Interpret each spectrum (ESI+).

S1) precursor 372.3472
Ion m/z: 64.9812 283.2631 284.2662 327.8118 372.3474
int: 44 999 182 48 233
ion: - [C18H35O2+ (loss of C4H11NO)] - - [C22H46NO3+ precursor]
Ion formula C22H46NO3+; adduct and structure open. (p = 0.98). Eluted at 411 s.

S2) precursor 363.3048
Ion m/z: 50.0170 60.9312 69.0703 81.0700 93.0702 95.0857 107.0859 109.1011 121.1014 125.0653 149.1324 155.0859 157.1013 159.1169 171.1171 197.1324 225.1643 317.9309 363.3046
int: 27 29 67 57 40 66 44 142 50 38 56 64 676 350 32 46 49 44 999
ion: - - [C5H9+] [C6H9+] [C7H9+] [C7H11+] [C8H11+] [C8H13+] [C9H13+] - [C11H17+] [C12H11+] [C12H13+] [C12H15+] [C13H15+] [C15H17+] [C17H21+] - [C27H39+ precursor]
The ion is best explained as C27H39+. Eluted at 560 s.

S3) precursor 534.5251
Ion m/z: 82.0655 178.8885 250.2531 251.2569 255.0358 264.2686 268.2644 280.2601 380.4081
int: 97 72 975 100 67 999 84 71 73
ion: [C5H8N+] - [C17H32N+] - - [C18H34N+] [C17H34NO+] - -
ceramide; Cer 35:1;O2; C35H69NO3; [M+H-H2O]+. Eluted at 642 s.

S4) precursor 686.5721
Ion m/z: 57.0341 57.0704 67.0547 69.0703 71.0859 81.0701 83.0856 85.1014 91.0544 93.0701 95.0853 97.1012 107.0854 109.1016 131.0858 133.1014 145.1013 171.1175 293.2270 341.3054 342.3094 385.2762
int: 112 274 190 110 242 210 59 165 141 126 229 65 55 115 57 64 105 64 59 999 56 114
ion: [C3H5O+] [C4H9+] [C5H7+] [C5H9+] [C5H11+] [C6H9+] [C6H11+] [C6H13+] [C7H7+] [C7H9+] [C7H11+] [C7H13+] [C8H11+] [C8H13+] [C10H11+] [C10H13+] [C11H13+] [C13H15+] [C22H29+] [C21H41O3+] - -
Tentative composition C43H76NO5+. Eluted at 653 s.

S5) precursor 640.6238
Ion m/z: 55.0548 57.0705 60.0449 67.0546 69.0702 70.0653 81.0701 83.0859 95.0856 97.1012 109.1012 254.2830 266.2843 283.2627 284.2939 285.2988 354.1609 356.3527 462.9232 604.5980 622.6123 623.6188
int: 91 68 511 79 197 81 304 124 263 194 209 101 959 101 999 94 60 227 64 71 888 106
ion: [C4H7+] [C4H9+] [C2H6NO+] [C5H7+] [C5H9+] [C4H8N+] [C6H9+] [C6H11+] [C7H11+] [C7H13+] [C8H13+] - [C18H36N+] [C18H35O2+] [C18H38NO+] - - [C22H46NO2+] - - [C40H80NO3+ (loss of H2O)] -
C40H82NO4+; most likely C40H81NO4 as [M+H]+. No structure assigned. Likely class: Sphingolipids. (p = 0.99). Eluted at 704 s.

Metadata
Source: Mus musculus
Mass spectrometer: Q Exactive
Preparation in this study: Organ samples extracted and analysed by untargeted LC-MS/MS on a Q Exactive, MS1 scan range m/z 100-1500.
Material: brain
Sex: female
Dataset: ABX 3D Mouse Plates 22-28
Accession: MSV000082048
